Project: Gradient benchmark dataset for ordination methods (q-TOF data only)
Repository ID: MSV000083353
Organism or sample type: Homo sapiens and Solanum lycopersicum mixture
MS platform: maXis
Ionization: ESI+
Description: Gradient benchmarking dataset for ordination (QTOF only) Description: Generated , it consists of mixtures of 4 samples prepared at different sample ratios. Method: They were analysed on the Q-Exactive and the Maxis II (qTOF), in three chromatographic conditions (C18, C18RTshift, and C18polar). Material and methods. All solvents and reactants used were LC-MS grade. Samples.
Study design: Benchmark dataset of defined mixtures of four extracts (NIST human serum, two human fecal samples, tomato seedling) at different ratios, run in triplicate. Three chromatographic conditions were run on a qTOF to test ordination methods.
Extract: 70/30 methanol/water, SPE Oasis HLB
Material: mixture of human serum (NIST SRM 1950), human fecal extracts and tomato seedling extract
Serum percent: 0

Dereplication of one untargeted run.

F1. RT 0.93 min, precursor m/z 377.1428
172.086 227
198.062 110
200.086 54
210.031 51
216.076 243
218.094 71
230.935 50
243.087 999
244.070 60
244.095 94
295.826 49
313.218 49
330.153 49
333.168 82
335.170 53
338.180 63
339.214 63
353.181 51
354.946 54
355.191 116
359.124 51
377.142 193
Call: C17H20N4O6, seen as [M+H]+; assigned to Riboflavin, Cc1cc2nc3c(=O)[nH]c(=O)nc-3n(CC(O)C(O)C(O)CO)c2cc1C. Likely class: Pteridines and derivatives.
Chance of each structure for C17H20N4O6 [M+H]+: Riboflavin, Cc1cc2nc3c(=O)[nH]c(=O)nc-3n(CC(O)C(O)C(O)CO)c2cc1C (0.90) | something else (0.10)
Assigned peaks: 172.086: C10H10N3+ | 198.062: C8H10N2O4+• | 216.076: C11H10N3O2+ loss of C6H11NO4 | 244.070: C12H10N3O3+ loss of C5H11NO3 | 377.142: C17H21N4O6+ (precursor)

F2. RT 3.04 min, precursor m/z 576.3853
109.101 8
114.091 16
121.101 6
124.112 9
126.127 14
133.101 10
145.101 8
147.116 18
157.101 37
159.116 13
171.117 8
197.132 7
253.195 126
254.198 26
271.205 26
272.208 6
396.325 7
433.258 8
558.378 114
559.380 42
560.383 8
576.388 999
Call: Composition C33H54NO7+; not identified further. Likely class: Steroids and steroid derivatives.
Assigned peaks: 109.101: C8H13+ | 114.091: C6H12NO+ | 121.101: C9H13+ | 124.112: C8H14N+ | 126.127: C8H16N+ | 133.101: C10H13+ | 145.101: C11H13+ | 147.116: C11H15+ | 157.101: C12H13+ | 159.116: C12H15+ | 171.117: C13H15+ | 197.132: C15H17+ | 253.195: C19H25+ | 271.205: C19H27O+ | 396.325: C27H42NO+ loss of C6H12O6 | 433.258: C25H37O6+ loss of C8H17NO | 558.378: C33H52NO6+ loss of H2O | 576.388: C33H54NO7+ (precursor)

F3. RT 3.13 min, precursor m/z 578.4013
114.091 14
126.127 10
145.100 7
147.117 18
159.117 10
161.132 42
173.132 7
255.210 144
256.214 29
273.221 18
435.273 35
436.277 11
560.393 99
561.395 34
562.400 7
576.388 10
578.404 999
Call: Composition C33H56NO7+; not identified further. Likely class: Steroids and steroid derivatives.
Assigned peaks: 114.091: C6H12NO+ | 126.127: C8H16N+ | 145.100: C11H13+ | 147.117: C11H15+ | 159.117: C12H15+ | 161.132: C12H17+ | 173.132: C13H17+ | 255.210: C19H27+ | 273.221: C19H29O+ | 435.273: C25H39O6+ loss of C8H17NO | 560.393: C33H54NO6+ loss of H2O | 578.404: C33H56NO7+ (precursor)

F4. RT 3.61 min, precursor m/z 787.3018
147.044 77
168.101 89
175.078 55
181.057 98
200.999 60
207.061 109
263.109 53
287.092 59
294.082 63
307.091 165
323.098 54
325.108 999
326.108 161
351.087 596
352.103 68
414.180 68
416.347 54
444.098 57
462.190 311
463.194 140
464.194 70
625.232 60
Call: Ion C42H47N2O13+, likely [M+H]+ of C42H46N2O13; structure open. Likely class: 2-arylbenzofuran flavonoids.
Assigned peaks: 147.044: C9H7O2+ | 168.101: C9H14NO2+ | 200.999: C2H5N2O9+ | 207.061: C6H11N2O6+ | 287.092: C16H15O5+ | 294.082: C10H16NO9+ | 307.091: C14H15N2O6+ | 323.098: C12H19O10+ | 325.108: C22H15NO2+• | 326.108: C11H20NO10+ | 352.103: C16H18NO8+ | 462.190: C27H28NO6+ | 625.232: C39H33N2O6+ loss of C3H14O7

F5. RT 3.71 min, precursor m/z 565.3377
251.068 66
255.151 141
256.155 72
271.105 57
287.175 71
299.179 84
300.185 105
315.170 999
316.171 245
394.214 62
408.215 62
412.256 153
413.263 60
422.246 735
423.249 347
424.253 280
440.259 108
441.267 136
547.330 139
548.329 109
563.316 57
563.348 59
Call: C27H43F2N8O3+ fits the precursor and fragments; [M+H]+ of C27H42F2N8O3. Structure not assigned.
Assigned peaks: 256.155: C14H18N5+ | 300.185: C10H24F2N5O3+ | 394.214: C18H26F2N7O+ loss of C9H17NO2 | 408.215: C18H27FN7O3+ loss of C9H16FN | 422.246: C20H30F2N7O+ loss of C7H13NO2 | 547.330: C27H41F2N8O2+ loss of H2O

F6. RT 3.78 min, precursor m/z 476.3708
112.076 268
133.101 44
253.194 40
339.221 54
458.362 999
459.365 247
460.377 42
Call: Composition C29H50NO4+; not identified further.
Assigned peaks: 112.076: C6H10NO+ | 133.101: C10H13+ | 253.194: C19H25+ | 458.362: C29H48NO3+ loss of H2O

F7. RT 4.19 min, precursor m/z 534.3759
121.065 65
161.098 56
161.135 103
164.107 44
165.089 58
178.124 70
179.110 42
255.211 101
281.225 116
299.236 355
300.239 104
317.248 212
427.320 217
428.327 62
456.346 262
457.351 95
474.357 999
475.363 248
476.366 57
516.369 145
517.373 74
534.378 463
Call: Best ion formula, uncertain: C31H52NO6+.
Assigned peaks: 121.065: C8H9O+ | 164.107: C10H14NO+ | 255.211: C19H27+ | 281.225: C21H29+ | 299.236: C21H31O+ | 317.248: C21H33O2+ | 427.320: C28H43O3+ loss of C3H9NO3 | 456.346: C29H46NO3+ loss of C2H6O3 | 474.357: C29H48NO4+ loss of C2H4O2 | 516.369: C31H50NO5+ loss of H2O | 534.378: C31H52NO6+ (precursor)

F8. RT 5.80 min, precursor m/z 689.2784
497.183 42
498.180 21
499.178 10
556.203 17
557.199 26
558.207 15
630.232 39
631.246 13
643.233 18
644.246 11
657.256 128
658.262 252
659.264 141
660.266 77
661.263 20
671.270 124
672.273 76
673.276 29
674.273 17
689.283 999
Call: Level 4: C34H37FN8O7 | [M+H]+.
Assigned peaks: 557.199: C30H29N4O7+ loss of C4H9FN4 | 630.232: C33H33FN5O7+ loss of CH5N3 | 643.233: C33H32FN6O7+ loss of CH6N2 | 657.256: C33H34FN8O6+ loss of CH4O | 658.262: C33H35FN8O6+• | 671.270: C34H36FN8O6+ loss of H2O | 689.283: C34H38FN8O7+ (precursor)

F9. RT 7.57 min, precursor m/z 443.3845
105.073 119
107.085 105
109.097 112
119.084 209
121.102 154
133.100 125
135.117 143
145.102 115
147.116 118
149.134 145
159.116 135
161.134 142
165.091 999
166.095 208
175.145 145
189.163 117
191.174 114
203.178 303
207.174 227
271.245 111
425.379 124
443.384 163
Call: Composition C30H51O2+; not identified further.
Chance of each structure: Betulin, C=C(C)C1CCC2(CO)CCC3(C)C(CCC4C5(C)CCC(O)C(C)(C)C5CCC43C)C12 as [M+H]+ (0.16) | 3-epi-glochidiol, C=C(C)C1CCC2(C)CCC3(C)C(CCC4C5(C)C(O)CC(O)C(C)(C)C5CCC43C)C12 as [M+H]+ (0.12) | C=C(C)C1CCC2(C)CCC3(CO)C(CCC4C5(C)CCC(O)C(C)(C)C5CCC43C)C12 as [M+H]+ (0.04) | CC(=CCCC1(C)CCc2c(C)c(O)c(C)c(C)c2O1)CC(C)CC(C)CCCC(C)C as [M+H]+ (0.04) | Protopanaxadiol, CC(C)=CCCC(C)(O)C1CCC2(C)C1C(O)CC1C3(C)CCC(O)C(C)(C)C3CCC12C as [M+H-H2O]+ (0.03) | something else (0.61)
Assigned peaks: 107.085: C8H11+ | 119.084: C9H11+ | 121.102: C9H13+ | 135.117: C10H15+ | 147.116: C11H15+ | 159.116: C12H15+ | 165.091: C10H13O2+ | 189.163: C14H21+ | 207.174: C14H23O+ | 443.384: C30H51O2+ (precursor)

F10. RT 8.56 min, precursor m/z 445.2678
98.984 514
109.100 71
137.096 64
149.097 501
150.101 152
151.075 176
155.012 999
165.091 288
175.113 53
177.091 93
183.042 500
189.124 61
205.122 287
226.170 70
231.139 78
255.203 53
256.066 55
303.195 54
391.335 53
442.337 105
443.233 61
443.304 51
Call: Composition C23H42O6P+; not identified further. Another ion of the same compound would help confirm this.
Assigned peaks: 98.984: H4O4P+ | 109.100: C8H13+ | 137.096: C9H13O+ | 151.075: C9H11O2+ | 165.091: C10H13O2+ | 177.091: C11H13O2+ | 183.042: C5H12O5P+ | 205.122: C13H17O2+

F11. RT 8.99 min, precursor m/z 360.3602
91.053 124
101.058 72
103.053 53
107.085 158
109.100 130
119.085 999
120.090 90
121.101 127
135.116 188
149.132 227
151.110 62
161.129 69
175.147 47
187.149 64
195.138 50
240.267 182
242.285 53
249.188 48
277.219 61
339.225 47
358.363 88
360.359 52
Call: Composition C25H46N+; not identified further.
Assigned peaks: 91.053: C7H7+ | 103.053: C8H7+ | 107.085: C8H11+ | 119.085: C9H11+ | 121.101: C9H13+ | 135.116: C10H15+ | 149.132: C11H17+ | 175.147: C13H19+ loss of C12H27N | 242.285: C16H36N+ loss of C9H10 | 360.359: C25H46N+ (precursor)

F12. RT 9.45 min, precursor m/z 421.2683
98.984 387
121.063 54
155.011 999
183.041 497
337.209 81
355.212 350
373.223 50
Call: Composition C21H42O6P+; not identified further. Another ion of the same compound would help confirm this.
Assigned peaks: 98.984: H4O4P+ | 155.011: C3H8O5P+ | 183.041: C5H12O5P+
